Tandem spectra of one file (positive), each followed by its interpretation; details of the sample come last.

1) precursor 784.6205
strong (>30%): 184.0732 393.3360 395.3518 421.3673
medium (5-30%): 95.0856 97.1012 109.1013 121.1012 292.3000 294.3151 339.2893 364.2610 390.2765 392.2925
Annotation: Ion formula C45H87NO7P+; adduct and structure open. Likely class: Glycerophospholipids. RT = 3835 s.
Peak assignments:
421.3673: C27H49O3+
395.3518: C25H47O3+
393.3360: C25H45O3+
339.2893: C21H39O3+
294.3151: C20H40N+
292.3000: C20H38N+
184.0732: C5H15NO4P+
121.1012: C9H13+
109.1013: C8H13+
97.1012: C7H13+
95.0856: C7H11+

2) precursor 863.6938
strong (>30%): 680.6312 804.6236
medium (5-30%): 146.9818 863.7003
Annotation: Likely formula C49H97N2O6P ([M+Na]+, ion C49H97N2NaO6P+). Likely class: Sphingolipids. RT = 3836 s.
Peak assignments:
863.7003: precursor
804.6236: C46H88NNaO6P+ (C3H9N lost)
146.9818: C2H5NaO4P+

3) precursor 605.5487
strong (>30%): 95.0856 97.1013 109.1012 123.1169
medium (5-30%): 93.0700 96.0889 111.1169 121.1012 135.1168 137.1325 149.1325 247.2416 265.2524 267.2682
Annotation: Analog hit: DG 34:1 | [M+H-H2O]+ | delta +28.0313 | +C2H4. 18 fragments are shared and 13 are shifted. That gives C39H73O4+. Treat the relationship as a lead only. RT = 3839 s.
Peak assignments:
267.2682: C18H35O+
265.2524: C18H33O+
247.2416: C18H31+
149.1325: C11H17+
137.1325: C10H17+
135.1168: C10H15+
123.1169: C9H15+
121.1012: C9H13+
111.1169: C8H15+
109.1012: C8H13+
97.1013: C7H13+
95.0856: C7H11+
93.0700: C7H9+

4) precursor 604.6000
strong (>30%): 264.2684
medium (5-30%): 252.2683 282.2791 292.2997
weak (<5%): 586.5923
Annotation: Cer 18:1;O2/22:0, C40H79NO3, [M+H-H2O]+; ceramide by its class-specific fragments. Double-bond positions are not determined. RT = 3852 s.
Peak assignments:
292.2997: C20H38N+
282.2791: C18H36NO+
264.2684: C18H34N+
252.2683: C17H34N+

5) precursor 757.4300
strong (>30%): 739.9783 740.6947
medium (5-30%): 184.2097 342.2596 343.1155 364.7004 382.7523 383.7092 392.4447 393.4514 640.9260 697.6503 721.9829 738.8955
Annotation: No confident match or formula. RT = 3884 s

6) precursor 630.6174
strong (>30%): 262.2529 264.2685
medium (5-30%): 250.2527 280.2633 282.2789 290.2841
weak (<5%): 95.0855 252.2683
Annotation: Lipid: Cer 42:2;O2 (C42H81NO3, [M+H-H2O]+). RT = 3888 s.
Peak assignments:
290.2841: C20H36N+
282.2789: C18H36NO+
280.2633: C18H34NO+
264.2685: C18H34N+
262.2529: C18H32N+
252.2683: C17H34N+
250.2527: C17H32N+

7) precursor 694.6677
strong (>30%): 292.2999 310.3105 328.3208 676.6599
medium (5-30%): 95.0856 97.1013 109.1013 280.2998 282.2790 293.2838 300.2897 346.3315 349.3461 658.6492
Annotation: Likely formula C44H87NO4 ([M+H]+, ion C44H88NO4+). Likely class: Sphingolipids. RT = 3894 s.
Peak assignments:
676.6599: C44H86NO3+ (H2O lost)
658.6492: C44H84NO2+ (2 H2O lost)
349.3461: C24H45O+
346.3315: C20H44NO3+
328.3208: C20H42NO2+
310.3105: C20H40NO+
300.2897: C18H38NO2+
293.2838: C20H37O+
292.2999: C20H38N+
282.2790: C18H36NO+
280.2998: C19H38N+
109.1013: C8H13+
97.1013: C7H13+
95.0856: C7H11+

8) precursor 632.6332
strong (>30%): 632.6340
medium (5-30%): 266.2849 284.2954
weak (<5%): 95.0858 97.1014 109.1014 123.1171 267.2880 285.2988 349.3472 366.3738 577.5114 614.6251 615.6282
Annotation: Ion formula C42H82NO2+; adduct and structure open. RT = 3902 s.
Peak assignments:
632.6340: precursor
614.6251: C42H80NO+ (H2O lost)
366.3738: C24H48NO+
349.3472: C24H45O+
284.2954: C18H38NO+
266.2849: C18H36N+
123.1171: C9H15+
109.1014: C8H13+
97.1014: C7H13+
95.0858: C7H11+

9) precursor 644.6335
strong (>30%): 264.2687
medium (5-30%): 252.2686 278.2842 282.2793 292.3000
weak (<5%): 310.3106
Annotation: [M+H-H2O]+ of Cer 18:1;O2/25:1, C43H83NO3 (rule-based lipid annotation). Double-bond positions are not determined. RT = 3905 s.
Peak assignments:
292.3000: C20H38N+
282.2793: C18H36NO+
278.2842: C19H36N+
264.2687: C18H34N+
252.2686: C17H34N+

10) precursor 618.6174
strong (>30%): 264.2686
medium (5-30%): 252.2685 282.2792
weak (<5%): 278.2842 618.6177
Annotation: [M+H-H2O]+ of Cer 18:1;O2/23:0, C41H81NO3 (rule-based lipid annotation). Double-bond positions are not determined. RT = 3907 s.
Peak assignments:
618.6177: precursor
282.2792: C18H36NO+
264.2686: C18H34N+
252.2685: C17H34N+

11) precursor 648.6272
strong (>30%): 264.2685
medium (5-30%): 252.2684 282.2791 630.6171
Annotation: Head-group and chain ions give ceramide: Cer 18:1;O2/24:1, C42H81NO3, [M+H]+. RT = 3911 s.
Peak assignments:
630.6171: C42H80NO2+ (H2O lost)
282.2791: C18H36NO+
264.2685: C18H34N+
252.2684: C17H34N+

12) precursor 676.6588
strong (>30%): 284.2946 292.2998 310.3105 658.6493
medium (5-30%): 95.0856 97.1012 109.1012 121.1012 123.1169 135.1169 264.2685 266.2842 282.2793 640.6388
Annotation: Likely formula C44H85NO3 ([M+H]+, ion C44H86NO3+). Likely class: Sphingolipids. RT = 3915 s.
Peak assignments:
658.6493: C44H84NO2+ (H2O lost)
640.6388: C44H82NO+ (2 H2O lost)
310.3105: C20H40NO+
292.2998: C20H38N+
284.2946: C18H38NO+
282.2793: C18H36NO+
266.2842: C18H36N+
264.2685: C18H34N+
135.1169: C10H15+
123.1169: C9H15+
121.1012: C9H13+
109.1012: C8H13+
97.1012: C7H13+
95.0856: C7H11+

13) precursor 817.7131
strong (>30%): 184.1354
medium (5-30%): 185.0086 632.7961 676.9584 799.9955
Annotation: No confident match or formula. RT = 3925 s

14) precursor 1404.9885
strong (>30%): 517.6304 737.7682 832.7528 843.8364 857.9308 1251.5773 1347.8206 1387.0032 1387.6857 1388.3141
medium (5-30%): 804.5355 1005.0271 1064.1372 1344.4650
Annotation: No annotation. RT = 3942 s

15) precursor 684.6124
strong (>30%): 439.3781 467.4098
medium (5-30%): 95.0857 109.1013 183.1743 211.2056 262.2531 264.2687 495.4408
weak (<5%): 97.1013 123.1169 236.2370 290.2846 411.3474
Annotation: Level 3: TG 38:0 | C41H78O6 | [M+NH4]+. Sum composition; the individual chains are not resolved. RT = 3978 s.
Peak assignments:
495.4408: C31H59O4+
467.4098: C29H55O4+
439.3781: C27H51O4+
411.3474: C25H47O4+
264.2687: C18H34N+
262.2531: C18H32N+
211.2056: C14H27O+
183.1743: C12H23O+
123.1169: C9H15+
109.1013: C8H13+
95.0857: C7H11+

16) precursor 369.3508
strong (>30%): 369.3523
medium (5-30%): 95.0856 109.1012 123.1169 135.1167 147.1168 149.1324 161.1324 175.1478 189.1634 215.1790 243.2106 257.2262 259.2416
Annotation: Ion formula C27H45+; adduct and structure open. Likely class: Steroids and steroid derivatives. RT = 4022 s.
Peak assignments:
369.3523: precursor
259.2416: C19H31+
257.2262: C19H29+
243.2106: C18H27+
215.1790: C16H23+
189.1634: C14H21+
175.1478: C13H19+
161.1324: C12H17+
149.1324: C11H17+
147.1168: C11H15+
135.1167: C10H15+
123.1169: C9H15+
109.1012: C8H13+
95.0856: C7H11+

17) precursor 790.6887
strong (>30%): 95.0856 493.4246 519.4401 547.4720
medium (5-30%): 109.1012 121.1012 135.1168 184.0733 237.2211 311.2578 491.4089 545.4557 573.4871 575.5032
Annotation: [M+NH4]+ of TG 46:3, C49H88O6 (rule-based lipid annotation). Sum composition; the individual chains are not resolved. RT = 4092 s.
Peak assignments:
575.5032: C37H67O4+
573.4871: C37H65O4+
547.4720: C35H63O4+
545.4557: C35H61O4+
519.4401: C33H59O4+
493.4246: C31H57O4+
491.4089: C31H55O4+
311.2578: C19H35O3+
237.2211: C16H29O+
135.1168: C10H15+
121.1012: C9H13+
109.1012: C8H13+
95.0856: C7H11+

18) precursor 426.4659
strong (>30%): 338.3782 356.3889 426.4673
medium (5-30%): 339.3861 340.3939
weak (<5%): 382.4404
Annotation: Ion formula C28H60NO+; adduct and structure open. Likely class: Organonitrogen compounds. RT = 4103 s.
Peak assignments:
426.4673: precursor
356.3889: C23H50NO+ (C5H10 lost)
340.3939: C23H50N+ (C5H10O lost)
338.3782: C23H48N+ (C5H12O lost)

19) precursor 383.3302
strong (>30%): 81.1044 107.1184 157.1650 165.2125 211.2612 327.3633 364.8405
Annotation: No annotation. RT = 4107 s

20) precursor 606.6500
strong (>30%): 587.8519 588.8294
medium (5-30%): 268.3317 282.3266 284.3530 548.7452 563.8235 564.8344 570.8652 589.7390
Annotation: No annotation. RT = 4118 s

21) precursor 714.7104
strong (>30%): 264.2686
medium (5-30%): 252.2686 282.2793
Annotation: Ion formula C48H92NO2+; adduct and structure open. Likely class: Sphingolipids. RT = 4119 s.
Peak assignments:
282.2793: C18H36NO+
264.2686: C18H34N+
252.2686: C17H34N+

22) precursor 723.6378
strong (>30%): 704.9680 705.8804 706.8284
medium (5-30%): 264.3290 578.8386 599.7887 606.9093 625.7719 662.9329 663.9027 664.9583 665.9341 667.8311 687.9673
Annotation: No annotation. RT = 4125 s

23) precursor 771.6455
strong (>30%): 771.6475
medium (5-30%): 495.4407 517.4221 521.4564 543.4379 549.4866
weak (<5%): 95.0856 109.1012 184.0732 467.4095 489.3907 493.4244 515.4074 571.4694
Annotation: Best ion formula, uncertain: C47H88NaO6+. RT = 4133 s.
Peak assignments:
771.6475: precursor
571.4694: C35H64NaO4+
543.4379: C33H60NaO4+
515.4074: C31H56NaO4+
184.0732: C9H12O4+•
109.1012: C8H13+
95.0856: C7H11+

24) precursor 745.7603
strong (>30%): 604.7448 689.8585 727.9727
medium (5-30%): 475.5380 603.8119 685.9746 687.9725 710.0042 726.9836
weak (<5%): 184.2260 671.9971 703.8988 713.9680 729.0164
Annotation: Unknown. RT = 4148 s

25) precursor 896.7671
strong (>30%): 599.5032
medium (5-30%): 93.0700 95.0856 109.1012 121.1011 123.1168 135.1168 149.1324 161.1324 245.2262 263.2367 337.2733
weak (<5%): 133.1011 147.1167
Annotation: Lipid: TG 54:6 (C57H98O6, [M+NH4]+). Only the total of carbons and double bonds is known. RT = 4172 s.
Peak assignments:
599.5032: C39H67O4+
337.2733: C21H37O3+
263.2367: C18H31O+
245.2262: C18H29+
161.1324: C12H17+
149.1324: C11H17+
147.1167: C11H15+
135.1168: C10H15+
133.1011: C10H13+
123.1168: C9H15+
121.1011: C9H13+
109.1012: C8H13+
95.0856: C7H11+
93.0700: C7H9+

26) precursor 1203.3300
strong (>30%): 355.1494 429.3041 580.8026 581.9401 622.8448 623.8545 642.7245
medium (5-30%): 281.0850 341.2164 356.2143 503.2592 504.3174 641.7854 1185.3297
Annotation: No annotation. RT = 4184 s

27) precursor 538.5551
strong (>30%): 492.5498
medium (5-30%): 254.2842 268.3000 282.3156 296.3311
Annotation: Likely formula C35H71NO2 ([M+H]+, ion C35H72NO2+). Likely class: Carboxylic acids and derivatives. RT = 4188 s.
Peak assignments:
492.5498: C34H70N+ (CH2O2 lost)
296.3311: C20H42N+
282.3156: C19H40N+
268.3000: C18H38N+
254.2842: C17H36N+
Chance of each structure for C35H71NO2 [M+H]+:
CCCCCCCCCCCCCCCCCC(NCCCCCCCCCCCCCCCC)C(=O)O (in silico) (5%)
CCCCCCCCCCCCCCCCCCNC(CCCCCCCCCCCCCCC)C(=O)O (in silico) (4%)
CCCCCCCCCCCCCCCCCCC(NCCCCCCCCCCCCCCC)C(=O)O (in silico) (3%)
other (88%)

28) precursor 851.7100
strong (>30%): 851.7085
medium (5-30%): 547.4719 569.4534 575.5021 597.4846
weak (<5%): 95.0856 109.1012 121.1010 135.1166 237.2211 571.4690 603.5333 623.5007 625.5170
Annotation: Likely formula C53H96O6 ([M+Na]+, ion C53H96NaO6+). Likely class: Glycerolipids. RT = 4199 s.
Peak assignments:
851.7085: precursor
623.5007: C39H68NaO4+
237.2211: C16H29O+
135.1166: C10H15+
121.1010: C9H13+
109.1012: C8H13+
95.0856: C7H11+

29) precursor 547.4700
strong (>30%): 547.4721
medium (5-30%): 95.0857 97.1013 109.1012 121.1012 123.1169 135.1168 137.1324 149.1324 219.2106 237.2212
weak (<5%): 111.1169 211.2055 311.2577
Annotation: Ion formula C35H63O4+; adduct and structure open. Likely class: Glycerolipids. RT = 4205 s.
Peak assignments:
547.4721: precursor
311.2577: C19H35O3+
237.2212: C16H29O+
219.2106: C16H27+
211.2055: C14H27O+
149.1324: C11H17+
137.1324: C10H17+
135.1168: C10H15+
123.1169: C9H15+
121.1012: C9H13+
111.1169: C8H15+
109.1012: C8H13+
97.1013: C7H13+
95.0857: C7H11+

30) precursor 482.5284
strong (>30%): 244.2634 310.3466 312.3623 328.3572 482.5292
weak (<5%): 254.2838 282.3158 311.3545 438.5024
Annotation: Ion formula C32H68NO+; adduct and structure open. Likely class: Organonitrogen compounds. RT = 4227 s.
Peak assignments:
482.5292: precursor
438.5024: C30H64N+ (C2H4O lost)
328.3572: C21H46NO+
312.3623: C21H46N+
310.3466: C21H44N+
244.2634: C15H34NO+

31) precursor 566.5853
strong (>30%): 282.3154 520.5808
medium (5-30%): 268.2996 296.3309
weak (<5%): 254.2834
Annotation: Likely formula C37H75NO2 ([M+H]+, ion C37H76NO2+). Likely class: Carboxylic acids and derivatives. RT = 4250 s.
Peak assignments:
520.5808: C36H74N+ (CH2O2 lost)
296.3309: C20H42N+
282.3154: C19H40N+
268.2996: C18H38N+
254.2834: C17H36N+
Chance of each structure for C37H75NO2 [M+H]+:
CCCCCCCCCCCCCCCCCCNC(CCCCCCCCCCCCCCCCC)C(=O)O (in silico) (9%)
CCCCCCCCCCCCCCCCCCC(NCCCCCCCCCCCCCCCCC)C(=O)O (in silico) (6%)
CCCCCCCCCCCCCCCCCCCC(NCCCCCCCCCCCCCCCC)C(=O)O (in silico) (3%)
other (82%)

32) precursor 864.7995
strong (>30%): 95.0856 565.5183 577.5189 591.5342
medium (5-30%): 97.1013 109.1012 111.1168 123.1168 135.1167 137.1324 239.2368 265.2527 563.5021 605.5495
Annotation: Level 3: TG 51:1 | C54H102O6 | [M+NH4]+. Only the total of carbons and double bonds is known. RT = 4301 s.
Peak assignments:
605.5495: C39H73O4+
591.5342: C38H71O4+
577.5189: C37H69O4+
565.5183: C36H69O4+
563.5021: C36H67O4+
265.2527: C18H33O+
239.2368: C16H31O+
137.1324: C10H17+
135.1167: C10H15+
123.1168: C9H15+
111.1168: C8H15+
109.1012: C8H13+
97.1013: C7H13+
95.0856: C7H11+

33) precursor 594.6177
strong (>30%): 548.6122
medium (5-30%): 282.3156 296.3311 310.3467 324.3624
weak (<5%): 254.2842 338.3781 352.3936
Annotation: Best ion formula, uncertain: C39H80NO2+. Likely class: Carboxylic acids and derivatives. RT = 4303 s.
Peak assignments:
548.6122: C38H78N+ (CH2O2 lost)
324.3624: C22H46N+
310.3467: C21H44N+
296.3311: C20H42N+
282.3156: C19H40N+

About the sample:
Source: Homo sapiens
Mass spectrometer: LTQ Orbitrap Velos
Time: 24 h
Method: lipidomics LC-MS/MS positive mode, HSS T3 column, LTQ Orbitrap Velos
Treatment: mock infection
Material: primary human airway epithelial cells
Dataset: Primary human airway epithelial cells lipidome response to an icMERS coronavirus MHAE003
